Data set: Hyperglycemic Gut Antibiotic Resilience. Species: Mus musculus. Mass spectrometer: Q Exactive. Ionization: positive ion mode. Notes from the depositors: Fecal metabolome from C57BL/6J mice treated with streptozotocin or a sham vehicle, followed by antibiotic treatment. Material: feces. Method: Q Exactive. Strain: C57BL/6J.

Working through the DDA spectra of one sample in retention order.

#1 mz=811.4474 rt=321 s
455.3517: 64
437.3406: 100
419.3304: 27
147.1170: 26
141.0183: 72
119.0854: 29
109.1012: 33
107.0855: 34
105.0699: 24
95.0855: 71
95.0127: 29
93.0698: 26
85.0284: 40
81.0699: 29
[M+H]+ of C42H66O15: Spinasaponin B, CC1(C)CCC2(C(=O)O)CCC3(C)C(=CCC4C5(C)CCC(OC6OC(C(=O)O)C(O)C(OC7OC(CO)C(O)C(O)C7O)C6O)C(C)(CO)C5CCC43C)C2C1, or an isomer much like it.
Assigned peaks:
- 455.3517: C30H47O3+
- 437.3406: C30H45O2+
- 419.3304: C30H43O+
- 147.1170: C11H15+
- 141.0183: C6H5O4+
- 119.0854: C9H11+
- 109.1012: C8H13+
- 107.0855: C8H11+
- 105.0699: C8H9+
- 95.0855: C7H11+
- 95.0127: C5H3O2+
- 93.0698: C7H9+
- 85.0284: C4H5O2+
- 81.0699: C6H9+

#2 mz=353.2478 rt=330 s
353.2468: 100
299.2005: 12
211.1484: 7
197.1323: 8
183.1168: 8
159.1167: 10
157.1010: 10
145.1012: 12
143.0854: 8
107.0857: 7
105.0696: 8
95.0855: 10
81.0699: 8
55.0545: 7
Tentative composition C24H33O2+. May be an in-source fragment.
Assigned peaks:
- 353.2468: C24H33O2+ (precursor)
- 299.2005: C20H27O2+ (loss of C4H6)
- 211.1484: C16H19+
- 197.1323: C15H17+
- 183.1168: C14H15+
- 159.1167: C12H15+
- 157.1010: C12H13+
- 145.1012: C11H13+
- 143.0854: C11H11+
- 107.0857: C8H11+
- 105.0696: C8H9+
- 95.0855: C7H11+
- 81.0699: C6H9+
- 55.0545: C4H7+

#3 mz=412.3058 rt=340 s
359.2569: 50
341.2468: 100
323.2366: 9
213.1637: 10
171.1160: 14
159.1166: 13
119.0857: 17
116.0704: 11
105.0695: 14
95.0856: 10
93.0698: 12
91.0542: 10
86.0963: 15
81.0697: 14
The ion is C23H42NO5+.
Assigned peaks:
- 359.2569: C23H35O3+ (loss of 2 H2O + NH3)
- 341.2468: C23H33O2+ (loss of H9NO3)
- 323.2366: C23H31O+ (loss of H11NO4)
- 213.1637: C16H21+
- 171.1160: C13H15+
- 159.1166: C12H15+
- 119.0857: C9H11+
- 105.0695: C8H9+
- 95.0856: C7H11+
- 93.0698: C7H9+
- 91.0542: C7H7+
- 81.0697: C6H9+

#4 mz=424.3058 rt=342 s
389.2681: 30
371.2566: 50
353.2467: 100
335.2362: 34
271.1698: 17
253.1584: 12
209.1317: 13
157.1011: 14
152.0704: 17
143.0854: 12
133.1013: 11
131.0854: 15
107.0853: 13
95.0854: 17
The ion is C24H42NO5+.
Assigned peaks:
- 389.2681: C24H37O4+ (loss of H2O + NH3)
- 371.2566: C24H35O3+ (loss of 2 H2O + NH3)
- 353.2467: C24H33O2+ (loss of H9NO3)
- 335.2362: C24H31O+ (loss of H11NO4)
- 209.1317: C16H17+
- 157.1011: C12H13+
- 152.0704: C8H10NO2+
- 143.0854: C11H11+
- 133.1013: C10H13+
- 131.0854: C10H11+
- 107.0853: C8H11+
- 95.0854: C7H11+

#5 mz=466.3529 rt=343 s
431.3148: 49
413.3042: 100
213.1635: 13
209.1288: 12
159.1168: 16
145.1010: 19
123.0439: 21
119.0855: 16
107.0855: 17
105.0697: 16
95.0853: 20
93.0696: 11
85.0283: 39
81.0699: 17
Level 3: related to the [M+NH4]+ ion of 12-Ketolithocholic acid, CC(CCC(=O)O)C1CCC2C3CCC4CC(O)CCC4(C)C3CC(=O)C12C, with +C3H6O (+58.0419 Da). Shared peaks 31, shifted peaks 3. Ion C27H48NO5+, neutral C27H44O5. Treat the relationship as a lead only.
Assigned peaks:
- 431.3148: C27H43O4+ (loss of H2O + NH3)
- 413.3042: C27H41O3+ (loss of 2 H2O + NH3)
- 213.1635: C16H21+
- 159.1168: C12H15+
- 145.1010: C11H13+
- 119.0855: C9H11+
- 107.0855: C8H11+
- 105.0697: C8H9+
- 95.0853: C7H11+
- 93.0696: C7H9+
- 81.0699: C6H9+

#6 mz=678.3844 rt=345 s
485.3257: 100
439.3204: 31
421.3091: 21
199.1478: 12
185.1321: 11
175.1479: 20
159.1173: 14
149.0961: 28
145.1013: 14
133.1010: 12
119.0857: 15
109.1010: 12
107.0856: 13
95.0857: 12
C36H56NO11+; most likely C36H52O11 as [M+NH4]+. No structure assigned.
Assigned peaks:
- 485.3257: C30H45O5+
- 439.3204: C29H43O3+
- 421.3091: C29H41O2+
- 199.1478: C15H19+
- 185.1321: C14H17+
- 175.1479: C13H19+
- 159.1173: C12H15+
- 149.0961: C10H13O+
- 145.1013: C11H13+
- 133.1010: C10H13+
- 119.0857: C9H11+
- 109.1010: C8H13+
- 107.0856: C8H11+
- 95.0857: C7H11+

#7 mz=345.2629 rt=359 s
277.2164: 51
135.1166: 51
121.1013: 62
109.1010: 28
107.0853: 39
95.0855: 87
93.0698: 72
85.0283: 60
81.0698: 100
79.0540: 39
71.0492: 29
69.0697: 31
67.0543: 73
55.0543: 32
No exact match. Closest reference: FA 18:1;O2 ([M+H]+ 315.2530), shifted by +30.0106 (+CH2O). 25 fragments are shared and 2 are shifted. Ion C19H37O5+, neutral C19H36O5. The scaffold is a hypothesis.
Assigned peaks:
- 135.1166: C10H15+
- 121.1013: C9H13+
- 109.1010: C8H13+
- 107.0853: C8H11+
- 95.0855: C7H11+
- 93.0698: C7H9+
- 81.0698: C6H9+
- 79.0540: C6H7+
- 71.0492: C4H7O+
- 69.0697: C5H9+
- 67.0543: C5H7+
- 55.0543: C4H7+

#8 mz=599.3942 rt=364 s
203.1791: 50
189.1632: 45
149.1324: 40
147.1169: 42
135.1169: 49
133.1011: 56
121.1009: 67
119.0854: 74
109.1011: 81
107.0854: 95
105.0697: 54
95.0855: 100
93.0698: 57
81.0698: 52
The ion is C36H55O7+.
Assigned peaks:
- 203.1791: C15H23+
- 189.1632: C14H21+
- 149.1324: C11H17+
- 147.1169: C11H15+
- 135.1169: C10H15+
- 133.1011: C10H13+
- 121.1009: C9H13+
- 119.0854: C9H11+
- 109.1011: C8H13+
- 107.0854: C8H11+
- 105.0697: C8H9+
- 95.0855: C7H11+
- 93.0698: C7H9+
- 81.0698: C6H9+

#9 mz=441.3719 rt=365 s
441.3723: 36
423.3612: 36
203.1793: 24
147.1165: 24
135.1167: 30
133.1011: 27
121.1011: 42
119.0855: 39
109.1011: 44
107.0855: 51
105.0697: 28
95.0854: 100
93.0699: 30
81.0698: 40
The ion is C30H49O2+.
Assigned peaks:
- 441.3723: C30H49O2+ (precursor)
- 423.3612: C30H47O+ (loss of H2O)
- 203.1793: C15H23+
- 147.1165: C11H15+
- 135.1167: C10H15+
- 133.1011: C10H13+
- 121.1011: C9H13+
- 119.0855: C9H11+
- 109.1011: C8H13+
- 107.0855: C8H11+
- 105.0697: C8H9+
- 95.0854: C7H11+
- 93.0699: C7H9+
- 81.0698: C6H9+

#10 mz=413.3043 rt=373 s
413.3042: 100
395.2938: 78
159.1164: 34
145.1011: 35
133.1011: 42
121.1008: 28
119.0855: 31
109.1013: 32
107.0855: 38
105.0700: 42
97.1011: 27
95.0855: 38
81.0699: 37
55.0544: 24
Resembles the [M+H-H2O]+ spectrum of 9-acetyl-17-hydroxy-10,14-dimethyl-20-oxahexacyclo[11.9.0.0<2,10>.0<4,9>.0<14, 19>.0<19,21>]docosane (CC(=O)C12CCCCC1CC1C3CC4OC45CC(O)CCC5(C)C3CCC12C, m/z 369.2788); the precursor differs by +C2H4O. 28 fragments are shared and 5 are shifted. That gives C27H41O3+. The scaffold is a hypothesis.
Assigned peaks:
- 413.3042: C27H41O3+ (precursor)
- 395.2938: C27H39O2+ (loss of H2O)
- 159.1164: C12H15+
- 145.1011: C11H13+
- 133.1011: C10H13+
- 121.1008: C9H13+
- 119.0855: C9H11+
- 109.1013: C8H13+
- 107.0855: C8H11+
- 105.0700: C8H9+
- 95.0855: C7H11+
- 81.0699: C6H9+

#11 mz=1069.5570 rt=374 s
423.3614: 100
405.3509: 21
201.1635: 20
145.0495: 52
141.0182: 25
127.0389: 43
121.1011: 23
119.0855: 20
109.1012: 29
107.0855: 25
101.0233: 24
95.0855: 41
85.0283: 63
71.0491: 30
[M+H]+ of C54H84O21: Soyasaponin bg, CC1=C(O)C(=O)CC(OC2CC(C)(C)CC3C4=CCC5C6(C)CCC(OC7OC(C(=O)O)C(O)C(O)C7OC7OC(CO)C(O)C(O)C7OC7OC(C)C(O)C(O)C7O)C(C)(CO)C6CCC5(C)C4(C)CCC23C)O1, or an isomer much like it.
Assigned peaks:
- 423.3614: C30H47O+
- 405.3509: C30H45+
- 201.1635: C15H21+
- 145.0495: C6H9O4+
- 141.0182: C6H5O4+
- 127.0389: C6H7O3+
- 121.1011: C9H13+
- 119.0855: C9H11+
- 109.1012: C8H13+
- 107.0855: C8H11+
- 101.0233: C4H5O3+
- 95.0855: C7H11+
- 85.0283: C4H5O2+
- 71.0491: C4H7O+
Candidates, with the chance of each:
- Soyasaponin bg, CC1=C(O)C(=O)CC(OC2CC(C)(C)CC3C4=CCC5C6(C)CCC(OC7OC(C(=O)O)C(O)C(O)C7OC7OC(CO)C(O)C(O)C7OC7OC(C)C(O)C(O)C7O)C(C)(CO)C6CCC5(C)C4(C)CCC23C)O1 as [M+H]+ 22%
- Primulic acid, CC1OC(OC2C(OC3CCC4(C)C(CCC5(C)C4CC=C4C6CC(C)(C)CCC6(CO)C(O)CC45C)C3(C)C)OC(C(=O)O)C(OC3OC(COC4OC(CO)C(O)C(O)C4O)C(O)C(O)C3O)C2O)C(O)C(O)C1O as [M+H-2H2O]+ 3%
- none of these 75%

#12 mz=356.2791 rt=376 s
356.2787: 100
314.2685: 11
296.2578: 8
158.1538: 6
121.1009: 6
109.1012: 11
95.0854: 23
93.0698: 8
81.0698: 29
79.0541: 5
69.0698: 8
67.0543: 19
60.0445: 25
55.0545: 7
The ion is C20H38NO4+.
Assigned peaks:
- 356.2787: C20H38NO4+ (precursor)
- 314.2685: C18H36NO3+ (loss of C2H2O)
- 296.2578: C18H34NO2+ (loss of C2H4O2)
- 158.1538: C9H20NO+
- 121.1009: C9H13+
- 109.1012: C8H13+
- 95.0854: C7H11+
- 93.0698: C7H9+
- 81.0698: C6H9+
- 79.0541: C6H7+
- 69.0698: C5H9+
- 67.0543: C5H7+
- 60.0445: C2H6NO+
- 55.0545: C4H7+

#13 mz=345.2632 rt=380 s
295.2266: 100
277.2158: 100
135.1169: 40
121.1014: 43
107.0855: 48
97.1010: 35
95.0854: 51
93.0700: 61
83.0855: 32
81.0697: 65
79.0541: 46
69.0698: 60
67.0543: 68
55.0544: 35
C19H37O5+; most likely C19H36O5 as [M+H]+. No structure assigned.
Assigned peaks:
- 295.2266: C18H31O3+ (loss of CH6O2)
- 277.2158: C18H29O2+ (loss of CH8O3)
- 135.1169: C10H15+
- 121.1014: C9H13+
- 107.0855: C8H11+
- 97.1010: C7H13+
- 95.0854: C7H11+
- 93.0700: C7H9+
- 83.0855: C6H11+
- 81.0697: C6H9+
- 79.0541: C6H7+
- 69.0698: C5H9+
- 67.0543: C5H7+
- 55.0544: C4H7+

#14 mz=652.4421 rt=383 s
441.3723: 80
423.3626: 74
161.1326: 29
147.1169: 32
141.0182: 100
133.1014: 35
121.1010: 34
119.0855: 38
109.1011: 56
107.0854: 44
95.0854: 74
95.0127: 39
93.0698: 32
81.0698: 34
C36H62NO9+; most likely C36H58O9 as [M+NH4]+. No structure assigned.
Assigned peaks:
- 441.3723: C30H49O2+
- 423.3626: C30H47O+
- 161.1326: C12H17+
- 147.1169: C11H15+
- 141.0182: C6H5O4+
- 133.1014: C10H13+
- 121.1010: C9H13+
- 119.0855: C9H11+
- 109.1011: C8H13+
- 107.0854: C8H11+
- 95.0854: C7H11+
- 95.0127: C5H3O2+
- 93.0698: C7H9+
- 81.0698: C6H9+

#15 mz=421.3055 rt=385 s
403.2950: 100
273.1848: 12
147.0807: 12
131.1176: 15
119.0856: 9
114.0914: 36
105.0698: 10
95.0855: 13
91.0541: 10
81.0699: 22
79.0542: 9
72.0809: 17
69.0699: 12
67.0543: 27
C24H41N2O4+; most likely C24H40N2O4 as [M+H]+. No structure assigned.
Assigned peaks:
- 403.2950: C24H39N2O3+ (loss of H2O)
- 273.1848: C18H25O2+
- 147.0807: C10H11O+
- 131.1176: C6H15N2O+
- 119.0856: C9H11+
- 114.0914: C6H12NO+
- 105.0698: C8H9+
- 95.0855: C7H11+
- 91.0541: C7H7+
- 81.0699: C6H9+
- 79.0542: C6H7+
- 72.0809: C4H10N+
- 69.0699: C5H9+
- 67.0543: C5H7+

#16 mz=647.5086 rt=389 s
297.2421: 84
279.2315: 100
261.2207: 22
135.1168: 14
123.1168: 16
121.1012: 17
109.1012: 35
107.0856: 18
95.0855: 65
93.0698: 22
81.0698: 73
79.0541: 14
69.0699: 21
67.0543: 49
The ion is C36H71O9+. This ion alone may not settle the call.
Assigned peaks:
- 297.2421: C18H33O3+
- 279.2315: C18H31O2+
- 261.2207: C18H29O+
- 135.1168: C10H15+
- 123.1168: C9H15+
- 121.1012: C9H13+
- 109.1012: C8H13+
- 107.0856: C8H11+
- 95.0855: C7H11+
- 93.0698: C7H9+
- 81.0698: C6H9+
- 79.0541: C6H7+
- 69.0699: C5H9+
- 67.0543: C5H7+

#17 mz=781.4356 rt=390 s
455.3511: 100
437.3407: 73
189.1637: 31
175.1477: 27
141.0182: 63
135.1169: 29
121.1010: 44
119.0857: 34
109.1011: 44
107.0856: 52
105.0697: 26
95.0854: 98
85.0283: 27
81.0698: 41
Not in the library, but it fragments like Cauloside C (CC1(C)CCC2(C(=O)O)CCC3(C)C(=CCC4C5(C)CCC(OC6OCC(O)C(O)C6OC6OC(CO)C(O)C(O)C6O)C(C)(CO)C5CCC43C)C2C1) offset by +13.9793 = +O -H2. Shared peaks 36, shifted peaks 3. Formula C41H64O14, [M+H]+. Suggests CH2 oxidized to a carbonyl. The scaffold is a hypothesis.
Assigned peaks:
- 455.3511: C30H47O3+
- 437.3407: C30H45O2+
- 189.1637: C14H21+
- 175.1477: C13H19+
- 141.0182: C6H5O4+
- 135.1169: C10H15+
- 121.1010: C9H13+
- 119.0857: C9H11+
- 109.1011: C8H13+
- 107.0856: C8H11+
- 105.0697: C8H9+
- 95.0854: C7H11+
- 85.0283: C4H5O2+
- 81.0698: C6H9+

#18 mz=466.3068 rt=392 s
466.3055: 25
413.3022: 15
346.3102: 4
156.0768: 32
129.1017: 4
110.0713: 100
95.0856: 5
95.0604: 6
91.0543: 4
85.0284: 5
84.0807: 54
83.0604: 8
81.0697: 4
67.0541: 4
C28H40N3O3+; most likely C28H39N3O3 as [M+H]+. No structure assigned.
Assigned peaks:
- 466.3055: C28H40N3O3+ (precursor)
- 413.3022: C25H39N3O2+•
- 156.0768: C6H10N3O2+
- 129.1017: C6H13N2O+
- 110.0713: C5H8N3+
- 95.0856: C7H11+
- 95.0604: C5H7N2+
- 91.0543: C7H7+
- 85.0284: C4H5O2+
- 84.0807: C5H10N+
- 83.0604: C4H7N2+
- 81.0697: C6H9+
- 67.0541: C5H7+

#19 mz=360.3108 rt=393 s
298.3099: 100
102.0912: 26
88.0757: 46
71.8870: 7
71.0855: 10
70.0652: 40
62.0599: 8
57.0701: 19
The ion is C20H42NO4+.
Assigned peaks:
- 298.3099: C19H40NO+ (loss of CH2O3)
- 71.0855: C5H11+
- 57.0701: C4H9+

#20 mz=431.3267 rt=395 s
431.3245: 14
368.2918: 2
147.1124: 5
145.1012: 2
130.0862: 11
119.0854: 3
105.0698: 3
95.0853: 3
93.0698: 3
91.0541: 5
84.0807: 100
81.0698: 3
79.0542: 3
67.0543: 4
C26H43N2O3+; most likely C26H42N2O3 as [M+H]+. No structure assigned.
Assigned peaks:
- 431.3245: C26H43N2O3+ (precursor)
- 147.1124: C6H15N2O2+
- 130.0862: C6H12NO2+
- 91.0541: C7H7+
- 84.0807: C5H10N+

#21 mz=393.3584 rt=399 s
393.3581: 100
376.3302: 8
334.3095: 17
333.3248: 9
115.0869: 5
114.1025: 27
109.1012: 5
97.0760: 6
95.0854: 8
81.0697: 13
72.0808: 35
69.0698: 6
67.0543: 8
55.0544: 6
C23H45N4O+; most likely C23H44N4O as [M+H]+. No structure assigned.
Assigned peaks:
- 393.3581: C23H45N4O+ (precursor)
- 334.3095: C22H40NO+ (loss of CH5N3)
- 333.3248: C22H41N2+ (loss of CH4N2O)
- 115.0869: C5H11N2O+
- 114.1025: C5H12N3+
- 109.1012: C8H13+
- 97.0760: C5H9N2+
- 95.0854: C7H11+
- 81.0697: C6H9+
- 72.0808: C4H10N+
- 69.0698: C5H9+
- 67.0543: C5H7+
- 55.0544: C4H7+

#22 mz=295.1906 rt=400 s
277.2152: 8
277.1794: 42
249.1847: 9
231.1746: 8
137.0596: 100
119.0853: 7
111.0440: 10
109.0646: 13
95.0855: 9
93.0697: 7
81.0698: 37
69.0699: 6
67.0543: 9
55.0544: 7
The ion is C17H27O4+.
Assigned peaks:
- 277.1794: C17H25O3+ (loss of H2O)
- 249.1847: C16H25O2+ (loss of CH2O2)
- 231.1746: C16H23O+ (loss of CH2O2 + H2O)
- 137.0596: C8H9O2+
- 119.0853: C9H11+
- 111.0440: C6H7O2+
- 109.0646: C7H9O+
- 95.0855: C7H11+
- 93.0697: C7H9+
- 81.0698: C6H9+
- 69.0699: C5H9+
- 67.0543: C5H7+
- 55.0544: C4H7+

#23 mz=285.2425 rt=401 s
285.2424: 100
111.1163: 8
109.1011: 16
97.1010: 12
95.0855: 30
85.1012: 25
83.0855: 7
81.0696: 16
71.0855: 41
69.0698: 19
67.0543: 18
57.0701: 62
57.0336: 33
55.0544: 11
The ion is C17H33O3+.
Assigned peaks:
- 285.2424: C17H33O3+ (precursor)
- 111.1163: C8H15+
- 109.1011: C8H13+
- 97.1010: C7H13+
- 95.0855: C7H11+
- 85.1012: C6H13+
- 83.0855: C6H11+
- 81.0696: C6H9+
- 71.0855: C5H11+
- 69.0698: C5H9+
- 67.0543: C5H7+
- 57.0701: C4H9+
- 57.0336: C3H5O+
- 55.0544: C4H7+

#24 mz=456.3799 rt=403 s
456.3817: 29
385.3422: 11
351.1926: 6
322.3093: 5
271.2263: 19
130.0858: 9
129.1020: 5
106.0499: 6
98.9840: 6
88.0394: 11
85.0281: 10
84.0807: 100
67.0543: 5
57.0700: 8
C25H50N3O4+; most likely C25H49N3O4 as [M+H]+. No structure assigned. Class: Carboxylic acids and derivatives.
Assigned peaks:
- 456.3817: C25H50N3O4+ (precursor)
- 385.3422: C22H45N2O3+ (loss of C3H5NO)
- 322.3093: C21H40NO+
- 271.2263: C16H31O3+
- 130.0858: C6H12NO2+
- 129.1020: C6H13N2O+
- 106.0499: C3H8NO3+
- 88.0394: C3H6NO2+
- 85.0281: C4H5O2+
- 84.0807: C5H10N+
- 67.0543: C5H7+
- 57.0700: C4H9+

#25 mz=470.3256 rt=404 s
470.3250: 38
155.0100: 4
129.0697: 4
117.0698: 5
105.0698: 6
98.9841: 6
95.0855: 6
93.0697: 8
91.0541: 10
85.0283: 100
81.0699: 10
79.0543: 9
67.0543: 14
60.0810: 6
The ion is C29H44NO4+.
Assigned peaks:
- 470.3250: C29H44NO4+ (precursor)
- 129.0697: C10H9+
- 117.0698: C9H9+
- 105.0698: C8H9+
- 95.0855: C7H11+
- 93.0697: C7H9+
- 91.0541: C7H7+
- 85.0283: C4H5O2+
- 81.0699: C6H9+
- 79.0543: C6H7+
- 67.0543: C5H7+
- 60.0810: C3H10N+

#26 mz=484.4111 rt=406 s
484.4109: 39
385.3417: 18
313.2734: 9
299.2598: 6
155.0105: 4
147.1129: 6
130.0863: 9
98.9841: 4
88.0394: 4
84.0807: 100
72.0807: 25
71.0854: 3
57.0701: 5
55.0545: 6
C27H54N3O4+; most likely C27H53N3O4 as [M+H]+. No structure assigned.
Assigned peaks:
- 484.4109: C27H54N3O4+ (precursor)
- 385.3417: C22H45N2O3+ (loss of C5H9NO)
- 313.2734: C19H37O3+
- 147.1129: C6H15N2O2+
- 130.0863: C6H12NO2+
- 84.0807: C5H10N+
- 72.0807: C4H10N+
- 57.0701: C4H9+
- 55.0545: C4H7+

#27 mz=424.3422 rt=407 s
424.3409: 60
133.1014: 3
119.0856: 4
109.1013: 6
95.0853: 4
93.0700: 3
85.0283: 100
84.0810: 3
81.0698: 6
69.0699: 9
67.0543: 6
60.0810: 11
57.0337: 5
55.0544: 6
The ion is C25H46NO4+. Class: Fatty Acyls.
Assigned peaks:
- 424.3409: C25H46NO4+ (precursor)
- 119.0856: C9H11+
- 109.1013: C8H13+
- 95.0853: C7H11+
- 85.0283: C4H5O2+
- 81.0698: C6H9+
- 69.0699: C5H9+
- 67.0543: C5H7+
- 60.0810: C3H10N+
- 57.0337: C3H5O+
- 55.0544: C4H7+

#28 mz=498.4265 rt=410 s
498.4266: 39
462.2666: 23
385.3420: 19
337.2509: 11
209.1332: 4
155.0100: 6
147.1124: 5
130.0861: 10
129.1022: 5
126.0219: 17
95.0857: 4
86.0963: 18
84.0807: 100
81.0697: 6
C28H56N3O4+; most likely C28H55N3O4 as [M+H]+. No structure assigned.
Assigned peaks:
- 498.4266: C28H56N3O4+ (precursor)
- 385.3420: C22H45N2O3+
- 209.1332: C16H17+
- 147.1124: C6H15N2O2+
- 130.0861: C6H12NO2+
- 129.1022: C6H13N2O+
- 95.0857: C7H11+
- 86.0963: C5H12N+
- 84.0807: C5H10N+
- 81.0697: C6H9+

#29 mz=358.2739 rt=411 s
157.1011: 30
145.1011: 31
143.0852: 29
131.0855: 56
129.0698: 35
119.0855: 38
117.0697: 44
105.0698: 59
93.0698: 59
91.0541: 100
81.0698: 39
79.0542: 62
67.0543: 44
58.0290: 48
C23H36NO2+; most likely C23H35NO2 as [M+H]+. No structure assigned.
Assigned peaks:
- 157.1011: C12H13+
- 145.1011: C11H13+
- 143.0852: C11H11+
- 131.0855: C10H11+
- 129.0698: C10H9+
- 119.0855: C9H11+
- 117.0697: C9H9+
- 105.0698: C8H9+
- 93.0698: C7H9+
- 91.0541: C7H7+
- 81.0698: C6H9+
- 79.0542: C6H7+
- 67.0543: C5H7+
- 58.0290: C2H4NO+

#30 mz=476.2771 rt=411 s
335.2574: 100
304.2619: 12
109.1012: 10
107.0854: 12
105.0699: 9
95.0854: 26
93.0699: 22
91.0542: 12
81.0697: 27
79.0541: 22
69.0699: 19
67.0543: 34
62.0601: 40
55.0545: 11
Fragments are those of a lysophosphatidylethanolamine. Mass fits LPE 18:3, C23H42NO7P, as [M+H]+.
Assigned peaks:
- 335.2574: C21H35O3+
- 304.2619: C20H34NO+
- 109.1012: C8H13+
- 107.0854: C8H11+
- 105.0699: C8H9+
- 95.0854: C7H11+
- 93.0699: C7H9+
- 91.0542: C7H7+
- 81.0697: C6H9+
- 79.0541: C6H7+
- 69.0699: C5H9+
- 67.0543: C5H7+
- 62.0601: C2H8NO+
- 55.0545: C4H7+

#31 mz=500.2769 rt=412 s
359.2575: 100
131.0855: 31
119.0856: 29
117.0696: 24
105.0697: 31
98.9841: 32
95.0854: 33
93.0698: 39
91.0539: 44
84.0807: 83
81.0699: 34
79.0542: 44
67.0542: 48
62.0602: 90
Lipid: LPE 20:5 (C25H42NO7P, [M+H]+). The chain is known only by its carbons and double bonds.
Assigned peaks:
- 359.2575: C23H35O3+
- 131.0855: C10H11+
- 119.0856: C9H11+
- 117.0696: C9H9+
- 105.0697: C8H9+
- 98.9841: H4O4P+
- 95.0854: C7H11+
- 93.0698: C7H9+
- 91.0539: C7H7+
- 84.0807: C5H10N+
- 81.0699: C6H9+
- 79.0542: C6H7+
- 67.0542: C5H7+
- 62.0602: C2H8NO+

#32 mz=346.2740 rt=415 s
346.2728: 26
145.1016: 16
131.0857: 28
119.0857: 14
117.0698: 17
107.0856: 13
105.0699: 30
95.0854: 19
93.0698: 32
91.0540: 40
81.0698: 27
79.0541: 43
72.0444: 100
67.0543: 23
The ion is C22H36NO2+.
Assigned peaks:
- 346.2728: C22H36NO2+ (precursor)
- 145.1016: C11H13+
- 131.0857: C10H11+
- 119.0857: C9H11+
- 117.0698: C9H9+
- 107.0856: C8H11+
- 105.0699: C8H9+
- 95.0854: C7H11+
- 93.0698: C7H9+
- 91.0540: C7H7+
- 81.0698: C6H9+
- 79.0541: C6H7+
- 72.0444: C3H6NO+
- 67.0543: C5H7+

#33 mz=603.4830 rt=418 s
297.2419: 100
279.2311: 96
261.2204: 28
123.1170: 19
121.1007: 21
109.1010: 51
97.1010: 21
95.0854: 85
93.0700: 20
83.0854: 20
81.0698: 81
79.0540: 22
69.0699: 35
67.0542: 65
C34H67O8+; most likely C34H66O8 as [M+H]+. No structure assigned.
Assigned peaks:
- 297.2419: C18H33O3+
- 279.2311: C18H31O2+
- 261.2204: C18H29O+
- 123.1170: C9H15+
- 121.1007: C9H13+
- 109.1010: C8H13+
- 97.1010: C7H13+
- 95.0854: C7H11+
- 93.0700: C7H9+
- 83.0854: C6H11+
- 81.0698: C6H9+
- 79.0540: C6H7+
- 69.0699: C5H9+
- 67.0542: C5H7+
